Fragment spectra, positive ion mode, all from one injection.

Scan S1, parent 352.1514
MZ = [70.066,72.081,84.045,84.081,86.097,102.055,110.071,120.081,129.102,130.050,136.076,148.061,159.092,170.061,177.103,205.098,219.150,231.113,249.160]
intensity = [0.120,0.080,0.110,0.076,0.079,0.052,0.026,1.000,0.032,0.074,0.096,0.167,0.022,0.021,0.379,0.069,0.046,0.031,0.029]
assignment = ["C4H8N+","C4H10N+","C4H6NO+","C5H10N+","C5H12N+","C4H8NO2+","","C8H10N+","","C5H8NO3+","C8H10NO+","C5H10NO4+","","","C10H13N2O+","C11H13N2O2+","C13H19N2O+","",""]
Which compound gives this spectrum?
Ion C16H22N3O6+, likely [M+H]+ of C16H21N3O6; structure open. RT 7.4 min.
Chance of each structure for C16H21N3O6 [M+H]+: Gly-Phe-Glu, NCC(=O)NC(Cc1ccccc1)C(=O)NC(CCC(=O)O)C(=O)O (0.06); Phe-Gly-Glu, NC(Cc1ccccc1)C(=O)NCC(=O)NC(CCC(=O)O)C(=O)O (0.05); not listed (0.89)

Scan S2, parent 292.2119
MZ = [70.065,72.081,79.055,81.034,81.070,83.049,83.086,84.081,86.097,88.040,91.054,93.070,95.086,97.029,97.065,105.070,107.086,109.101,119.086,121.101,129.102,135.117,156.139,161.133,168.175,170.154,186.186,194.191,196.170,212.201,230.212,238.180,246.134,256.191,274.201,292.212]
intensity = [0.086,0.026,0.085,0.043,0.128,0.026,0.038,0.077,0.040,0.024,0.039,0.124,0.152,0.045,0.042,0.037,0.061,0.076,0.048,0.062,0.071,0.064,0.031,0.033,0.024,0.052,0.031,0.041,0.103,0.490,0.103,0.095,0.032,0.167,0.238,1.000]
assignment = ["C4H8N+","C4H10N+","C6H7+","C5H5O+","C6H9+","C5H7O+","C6H11+","C5H10N+","C5H12N+","C3H6NO2+","C7H7+","C7H9+","C7H11+","C5H5O2+","C6H9O+","C8H9+","C8H11+","C8H13+","C9H11+","C9H13+","","C10H15+","C9H18NO+","C12H17+","C11H22N+","C10H20NO+","C11H24NO+","C13H24N+ (CH6O5 lost)","C12H22NO+ (C2H8O4 lost)","C13H26NO+ (CH4O4 lost)","C13H28NO2+ (CH2O3 lost)","C14H24NO2+ (3 H2O lost)","","C14H26NO3+ (2 H2O lost)","C14H28NO4+ (H2O lost)","C14H30NO5+ precursor"]
Best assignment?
Tentative composition C14H30NO5+. Another ion of the same compound would help confirm this. RT 7.5 min.

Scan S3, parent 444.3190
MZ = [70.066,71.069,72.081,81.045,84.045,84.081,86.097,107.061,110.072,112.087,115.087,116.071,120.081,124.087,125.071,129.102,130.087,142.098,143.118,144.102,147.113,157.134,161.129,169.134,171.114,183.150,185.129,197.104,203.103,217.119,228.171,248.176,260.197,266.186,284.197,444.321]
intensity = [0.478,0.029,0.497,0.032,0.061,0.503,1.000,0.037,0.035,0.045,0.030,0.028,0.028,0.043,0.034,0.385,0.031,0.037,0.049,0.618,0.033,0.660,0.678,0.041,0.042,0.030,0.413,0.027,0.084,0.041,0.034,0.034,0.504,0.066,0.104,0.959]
assignment = ["C4H8N+","","C4H10N+","","C4H6NO+","C5H10N+","C5H12N+","","","C5H10N3+","","","","C6H10N3+","","C6H13N2O+","","","C7H15N2O+","C7H14NO2+","","C8H17N2O+","C7H17N2O2+","C9H17N2O+","C8H15N2O2+","","C9H17N2O2+","","C8H15N2O4+","C9H17N2O4+","","","C12H26N3O3+","C14H24N3O2+","C14H26N3O3+","C21H42N5O5+ precursor"]
Best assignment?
Ion C21H42N5O5+, likely [M+H]+ of C21H41N5O5; structure open. Likely class: Polypeptides. RT 7.4 min.

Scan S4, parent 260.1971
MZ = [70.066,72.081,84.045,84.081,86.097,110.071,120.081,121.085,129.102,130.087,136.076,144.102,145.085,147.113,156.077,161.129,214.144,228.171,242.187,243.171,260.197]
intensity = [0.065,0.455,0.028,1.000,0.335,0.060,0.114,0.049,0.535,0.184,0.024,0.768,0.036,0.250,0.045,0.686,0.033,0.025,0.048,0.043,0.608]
assignment = ["C4H8N+","C4H10N+","C4H6NO+","C5H10N+","C5H12N+","","C8H10N+","","C6H13N2O+","C6H12NO2+","","C7H14NO2+","","C6H15N2O2+","","C7H17N2O2+ (C5H9NO lost)","","C11H22N3O2+ (CH4O lost)","C12H24N3O2+ (H2O lost)","C12H23N2O3+ (NH3 lost)","C12H26N3O3+ precursor"]
Which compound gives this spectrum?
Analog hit: Lysylvaline | CC(C)C(NC(=O)C(N)CCCCN)C(=O)O | [M+H]+ | delta +14.0157 | +CH2. 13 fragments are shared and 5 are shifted. Formula C12H25N3O3, [M+H]+. The formula is firmer than the structure. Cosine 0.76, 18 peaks. Possibly an in-source product of S3. RT 7.4 min.

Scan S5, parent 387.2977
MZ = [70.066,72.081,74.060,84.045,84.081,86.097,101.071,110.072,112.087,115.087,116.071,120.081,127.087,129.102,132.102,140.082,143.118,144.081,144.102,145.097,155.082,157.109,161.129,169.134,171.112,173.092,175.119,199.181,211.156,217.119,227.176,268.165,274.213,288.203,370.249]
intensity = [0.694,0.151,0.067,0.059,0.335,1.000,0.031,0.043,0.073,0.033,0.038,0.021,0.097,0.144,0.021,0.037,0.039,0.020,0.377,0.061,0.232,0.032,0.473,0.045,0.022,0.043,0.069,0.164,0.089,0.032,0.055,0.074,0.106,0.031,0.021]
assignment = ["C4H8N+","C4H10N+","C3H8NO+","C4H6NO+","C5H10N+","C5H12N+","","C5H8N3+","","","C5H10NO2+","C8H10N+","","C6H13N2O+","C6H14NO2+","","C7H15N2O+","","C7H14NO2+","","","","C7H17N2O2+","","","","","C11H23N2O+","","","C12H23N2O2+","","C13H28N3O3+","",""]
What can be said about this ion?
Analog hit: isoleucylisoleucyllysine | CCC(C)C(N)C(=O)NC(C(=O)NC(CCCCN)C(=O)O)C(C)CC | [M+H]+ | delta +14.0157 | +CH2. (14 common, 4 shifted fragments) Ion C19H39N4O4+, neutral C19H38N4O4. The scaffold is a hypothesis. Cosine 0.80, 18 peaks. RT 7.4 min.

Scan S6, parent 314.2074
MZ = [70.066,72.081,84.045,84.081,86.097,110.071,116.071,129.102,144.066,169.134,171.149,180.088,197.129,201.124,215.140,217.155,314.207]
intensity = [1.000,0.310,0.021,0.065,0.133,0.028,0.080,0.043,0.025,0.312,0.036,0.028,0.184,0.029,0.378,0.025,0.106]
assignment = ["C4H8N+","C4H10N+","","C5H10N+","C5H12N+","","C5H10NO2+","C6H13N2O+","","C9H17N2O+","","","C10H17N2O2+","","C10H19N2O3+ (C5H9NO lost)","","C15H28N3O4+ precursor"]
What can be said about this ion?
Ion C15H28N3O4+, likely [M+H]+ of C15H27N3O4; structure open. Likely class: Carboxylic acids and derivatives. RT 7.5 min.
Chance of each structure for C15H27N3O4 [M+H]+: Val-Pro-Val, CC(C)C(N)C(=O)N1CCCC1C(=O)NC(C(=O)O)C(C)C (0.22); Pro-Val-Val, CC(C)C(NC(=O)C(NC(=O)C1CCCN1)C(C)C)C(=O)O (0.08); Val-Val-Pro, CC(C)C(N)C(=O)NC(C(=O)N1CCCC1C(=O)O)C(C)C (0.06); not listed (0.64)

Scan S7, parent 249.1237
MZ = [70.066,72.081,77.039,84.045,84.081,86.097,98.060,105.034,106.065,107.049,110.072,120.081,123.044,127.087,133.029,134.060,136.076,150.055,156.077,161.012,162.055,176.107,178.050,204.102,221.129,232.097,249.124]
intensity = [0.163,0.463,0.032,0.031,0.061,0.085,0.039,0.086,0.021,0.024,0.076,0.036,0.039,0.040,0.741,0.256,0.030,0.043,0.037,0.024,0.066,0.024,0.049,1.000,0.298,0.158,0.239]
assignment = ["C4H8N+","C4H10N+","","","C5H10N+","C5H12N+","","C7H5O+","","","","","","C6H11N2O+","C8H5O2+","C8H8NO+","","C8H8NO2+ (C5H9NO lost)","","","C9H8NO2+ (C4H9NO lost)","","C9H8NO3+ (C4H9N lost)","C12H14NO2+ (CH3NO lost)","C12H17N2O2+ (CO lost)","C13H14NO3+ (NH3 lost)","C13H17N2O3+ precursor"]
Annotation?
Composition C13H17N2O3+; not identified further. RT 7.4 min.
Chance of each structure for C13H16N2O3 [M+H]+: NCCCCNC(=O)C=CC1=CC(=O)C(=O)C=C1 (in silico) (0.17); not listed (0.83)

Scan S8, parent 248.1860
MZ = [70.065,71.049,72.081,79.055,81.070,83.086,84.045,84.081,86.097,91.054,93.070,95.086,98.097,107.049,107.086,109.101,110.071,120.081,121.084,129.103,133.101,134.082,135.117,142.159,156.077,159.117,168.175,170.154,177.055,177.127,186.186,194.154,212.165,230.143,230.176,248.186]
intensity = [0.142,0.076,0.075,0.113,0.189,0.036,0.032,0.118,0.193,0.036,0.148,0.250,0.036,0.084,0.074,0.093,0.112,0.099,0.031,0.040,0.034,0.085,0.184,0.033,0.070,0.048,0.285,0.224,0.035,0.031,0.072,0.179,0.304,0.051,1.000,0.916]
assignment = ["C4H8N+","C4H7O+","C4H10N+","C6H7+","C6H9+","","","C5H10N+","C5H12N+","","C7H9+","C7H11+","","C7H7O+","C8H11+","C8H13+","","C8H10N+","","","","C5H12NO3+","C10H15+","","","C12H15+ (H11NO4 lost)","C11H22N+ (CH4O4 lost)","C10H20NO+ (C2H6O3 lost)","","","C11H24NO+ (CH2O3 lost)","C12H20NO+ (3 H2O lost)","C12H22NO2+ (2 H2O lost)","","C12H24NO3+ (H2O lost)","C12H26NO4+ precursor"]
Best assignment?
Ion C12H26NO4+, likely [M+H]+ of C12H25NO4; structure open. RT 7.4 min.

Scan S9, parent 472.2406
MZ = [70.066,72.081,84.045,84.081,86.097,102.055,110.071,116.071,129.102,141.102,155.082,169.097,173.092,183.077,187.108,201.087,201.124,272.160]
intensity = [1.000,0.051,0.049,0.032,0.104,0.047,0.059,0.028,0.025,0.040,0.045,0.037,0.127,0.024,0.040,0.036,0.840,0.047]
assignment = ["C4H8N+","C4H10N+","C4H6NO+","","C5H12N+","C4H8NO2+","C5H8N3+","","","","C7H11N2O2+","","C7H13N2O3+","","C8H15N2O3+","","C9H17N2O3+","C12H22N3O4+"]
What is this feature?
Ion C20H34N5O8+, likely [M+H]+ of C20H33N5O8; structure open. RT 7.4 min.

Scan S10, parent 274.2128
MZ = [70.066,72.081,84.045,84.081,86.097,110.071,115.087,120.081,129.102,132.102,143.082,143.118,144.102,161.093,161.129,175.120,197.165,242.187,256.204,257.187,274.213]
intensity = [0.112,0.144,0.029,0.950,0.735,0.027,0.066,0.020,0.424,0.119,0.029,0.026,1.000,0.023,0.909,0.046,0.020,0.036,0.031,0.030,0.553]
assignment = ["C4H8N+","C4H10N+","C4H6NO+","C5H10N+","C5H12N+","","C5H11N2O+","C8H10N+","C6H13N2O+","C6H14NO2+","C6H11N2O2+","C7H15N2O+","C7H14NO2+","","C7H17N2O2+","","","C12H24N3O2+ (CH4O lost)","","C13H25N2O3+ (NH3 lost)","C13H28N3O3+ precursor"]
What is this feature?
Level 3: related to the [M+H]+ ion of isoleucyl-lysine, CCC(C)C(N)C(=O)NC(CCCCN)C(=O)O, with +CH2 (+14.0157 Da). 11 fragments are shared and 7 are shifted. Ion C13H28N3O3+, neutral C13H27N3O3. Reads as one more CH2 (methylated form or homolog). Treat the relationship as a lead only. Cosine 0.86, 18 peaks. RT 7.4 min.

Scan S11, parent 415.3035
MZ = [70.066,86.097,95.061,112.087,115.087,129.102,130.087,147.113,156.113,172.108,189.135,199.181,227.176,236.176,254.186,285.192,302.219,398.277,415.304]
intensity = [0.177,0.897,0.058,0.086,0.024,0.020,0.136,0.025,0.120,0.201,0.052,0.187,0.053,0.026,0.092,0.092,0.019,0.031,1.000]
assignment = ["C4H8N+","C5H12N+","","C5H10N3+","C5H11N2O+","C6H13N2O+","C6H12NO2+","C6H15N2O2+","C7H14N3O+","C7H14N3O2+","C7H17N4O2+","C11H23N2O+","C12H23N2O2+","","","C13H25N4O3+","C13H28N5O3+","C19H36N5O4+ (NH3 lost)","C19H39N6O4+ precursor"]
What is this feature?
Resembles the [M+H]+ spectrum of leucylleucylarginine (CC(C)CC(N)C(=O)NC(CC(C)C)C(=O)NC(CCCN=C(N)N)C(=O)O, m/z 401.2871); the precursor differs by +CH2. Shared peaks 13, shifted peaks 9. So [M+H]+ of C19H38N6O4. The scaffold is a hypothesis. RT 7.5 min.

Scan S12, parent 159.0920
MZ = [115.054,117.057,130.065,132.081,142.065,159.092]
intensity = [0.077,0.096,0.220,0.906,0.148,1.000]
assignment = ["C9H7+ (CH4N2 lost)","C8H7N+•","C9H8N+ (CH3N lost)","C9H10N+ (HCN lost)","C10H8N+ (NH3 lost)","C10H11N2+ precursor"]
What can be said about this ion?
Ion C10H11N2+, likely [M+H]+ of C10H10N2; structure open. RT 7.5 min.
Chance of each structure for C10H10N2 [M+H]+: 1,2,3,4-tetrahydropyrrolo[2,3-b]indole, c1ccc2c3c([nH]c2c1)NCC3 (0.15); not listed (0.85)

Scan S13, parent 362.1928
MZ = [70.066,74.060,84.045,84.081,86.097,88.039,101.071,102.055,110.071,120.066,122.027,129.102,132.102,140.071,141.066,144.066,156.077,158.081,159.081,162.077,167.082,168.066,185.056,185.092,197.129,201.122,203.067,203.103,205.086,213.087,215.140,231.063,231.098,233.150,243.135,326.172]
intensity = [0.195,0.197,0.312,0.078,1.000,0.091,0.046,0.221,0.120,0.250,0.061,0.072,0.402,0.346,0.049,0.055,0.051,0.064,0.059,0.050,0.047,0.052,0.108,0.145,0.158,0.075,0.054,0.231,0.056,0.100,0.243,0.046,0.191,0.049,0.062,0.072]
assignment = ["C4H8N+","C3H8NO+","C4H6NO+","C5H10N+","C5H12N+","C3H6NO2+","C4H9N2O+","C4H8NO2+","C5H8N3+","C4H10NO3+","","C6H13N2O+","C6H14NO2+","C7H10NO2+","C6H9N2O2+","C6H10NO3+","C6H10N3O2+","C7H12NO3+","C11H11O+","C6H12NO4+","C8H11N2O2+","C8H10NO3+","C7H9N2O4+","C8H13N2O3+","C10H17N2O2+","","C7H11N2O5+","C8H15N2O4+","C12H13O3+","C9H13N2O4+","C10H19N2O3+","","C9H15N2O5+","C10H21N2O4+","C11H19N2O4+","C15H24N3O5+ (2 H2O lost)"]
Best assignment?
Ion C15H28N3O7+, likely [M+H]+ of C15H27N3O7; structure open. RT 7.4 min.

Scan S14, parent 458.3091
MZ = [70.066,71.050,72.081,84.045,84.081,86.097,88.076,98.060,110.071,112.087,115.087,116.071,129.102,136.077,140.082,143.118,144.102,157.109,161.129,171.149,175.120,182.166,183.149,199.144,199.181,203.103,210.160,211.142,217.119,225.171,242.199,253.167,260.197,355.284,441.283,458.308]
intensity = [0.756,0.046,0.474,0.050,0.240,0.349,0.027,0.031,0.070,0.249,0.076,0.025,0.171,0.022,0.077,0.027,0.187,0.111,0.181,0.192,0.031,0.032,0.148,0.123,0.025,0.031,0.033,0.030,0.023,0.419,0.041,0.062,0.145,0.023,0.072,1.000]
assignment = ["C4H8N+","C4H7O+","C4H10N+","C4H6NO+","C5H10N+","C5H12N+","","C5H8NO+","C5H8N3+","C5H10N3+","C5H11N2O+","","C6H13N2O+","","C6H10N3O+","","C7H14NO2+","C6H13N4O+","C7H17N2O2+","C9H19N2O+","C6H15N4O2+","C10H20N3+","C10H19N2O+","C10H19N2O2+","","","C11H20N3O+","","","C11H21N4O+","","C12H21N4O2+","C12H26N3O3+","","C20H37N6O5+ (NH3 lost)","C20H40N7O5+ precursor"]
What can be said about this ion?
Ion C20H40N7O5+, likely [M+H]+ of C20H39N7O5; structure open. Likely class: Polypeptides. RT 7.4 min.

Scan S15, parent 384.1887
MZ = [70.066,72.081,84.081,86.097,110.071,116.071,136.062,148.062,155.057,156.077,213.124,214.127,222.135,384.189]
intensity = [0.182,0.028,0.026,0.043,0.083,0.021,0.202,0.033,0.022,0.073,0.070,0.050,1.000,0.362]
assignment = ["C4H8N+","","","C5H12N+","C5H8N3+","","C5H6N5+","","","C6H10N3O2+","C10H17N2O3+","","C10H16N5O+","C16H26N5O6+ precursor"]
Identity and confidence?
Ion C16H26N5O6+, likely [M+H]+ of C16H25N5O6; structure open. RT 7.5 min.
Chance of each structure for C16H25N5O6 [M+H]+: Dihydrozeatin O-Glucoside, CC(CCNc1ncnc2[nH]cnc12)COC1OC(CO)C(O)C(O)C1O (0.22); Dihydrozeatin-9-glucoside, CC(CO)CCNc1ncnc2c1ncn2C1OC(CO)C(O)C(O)C1O (0.20); dihydrozeatin-7-N-glucose, CC(CO)CCNc1ncnc2ncn(C3OC(CO)C(O)C(O)C3O)c12 (0.19); not listed (0.39)

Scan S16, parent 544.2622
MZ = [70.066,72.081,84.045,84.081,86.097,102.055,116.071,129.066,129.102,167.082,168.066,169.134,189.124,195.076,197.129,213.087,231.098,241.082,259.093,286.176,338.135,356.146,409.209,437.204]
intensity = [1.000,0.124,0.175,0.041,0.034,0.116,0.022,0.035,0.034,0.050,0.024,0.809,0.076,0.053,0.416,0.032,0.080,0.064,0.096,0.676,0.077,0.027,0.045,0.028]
assignment = ["C4H8N+","C4H10N+","C4H6NO+","C5H10N+","","C4H8NO2+","","","","C8H11N2O2+","","C9H17N2O+","C8H17N2O3+","C9H11N2O3+","C10H17N2O2+","","C9H15N2O5+","C10H13N2O5+","C10H15N2O6+","C13H24N3O4+","C15H20N3O6+","","",""]
What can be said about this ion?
Ion C23H38N5O10+, likely [M+H]+ of C23H37N5O10; structure open. RT 7.4 min.
Chance of each structure for C23H37N5O10 [M+H]+: CC(NC(=O)C(NC(=O)C1CCCN1C(=O)C(CCC(=O)O)NC(=O)C(N)CCC(=O)O)C(C)C)C(=O)O (in silico) (0.12); not listed (0.88)

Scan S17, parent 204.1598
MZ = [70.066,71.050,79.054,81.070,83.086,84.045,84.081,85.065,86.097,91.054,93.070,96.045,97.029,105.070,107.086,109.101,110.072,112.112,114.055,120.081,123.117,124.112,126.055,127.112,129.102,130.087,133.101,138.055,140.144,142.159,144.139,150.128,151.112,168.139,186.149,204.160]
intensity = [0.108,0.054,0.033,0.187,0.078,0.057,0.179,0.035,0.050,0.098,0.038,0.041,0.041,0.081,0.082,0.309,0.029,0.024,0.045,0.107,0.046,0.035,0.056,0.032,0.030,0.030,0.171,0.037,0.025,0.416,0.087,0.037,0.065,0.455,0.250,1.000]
assignment = ["C4H8N+","C4H7O+","C6H7+","C6H9+","C6H11+","C4H6NO+","C5H10N+","C5H9O+","C5H12N+","C7H7+","C7H9+","C5H6NO+","C5H5O2+","C8H9+ (C2H13NO3 lost)","C8H11+ (C2H11NO3 lost)","C8H13+ (C2H9NO3 lost)","","C7H14N+ (C3H8O3 lost)","","C8H10N+ (C2H12O3 lost)","C9H15+ (CH7NO3 lost)","C8H14N+ (C2H8O3 lost)","","C8H15O+ (C2H7NO2 lost)","","C6H12NO2+ (C4H10O lost)","C10H13+ (H9NO3 lost)","","C9H18N+ (CH2O2 + H2O lost)","C9H20N+ (CH2O3 lost)","C8H18NO+ (C2H4O2 lost)","C10H16N+ (3 H2O lost)","C10H15O+ (2 H2O + NH3 lost)","C10H18NO+ (2 H2O lost)","C10H20NO2+ (H2O lost)","C10H22NO3+ precursor"]
Best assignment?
Composition C10H22NO3+; not identified further. RT 7.3 min.

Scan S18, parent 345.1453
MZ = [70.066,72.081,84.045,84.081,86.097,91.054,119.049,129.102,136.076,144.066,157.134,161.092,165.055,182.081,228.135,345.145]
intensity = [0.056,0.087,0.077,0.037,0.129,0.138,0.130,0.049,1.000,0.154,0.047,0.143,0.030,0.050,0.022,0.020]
assignment = ["","","","","","C7H7+","C8H7O+","","C8H10NO+","","","","C9H9O3+","C9H12NO3+","","C18H21N2O5+ precursor"]
Annotation?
Level 3: C18H20N2O5 | [M+H]+ | Tyr-Tyr or isomer | NC(Cc1ccc(O)cc1)C(O)=NC(Cc1ccc(O)cc1)C(=O)O. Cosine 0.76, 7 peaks. RT 7.5 min.

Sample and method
Organism or sample type: Solanum lycopersicum
MS platform: Q Exactive
Material: Locular Tissue
Method: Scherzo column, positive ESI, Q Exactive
Extract: methanol-water (1:1)
Study: Tomato Endophyte Positive Mode
Accession: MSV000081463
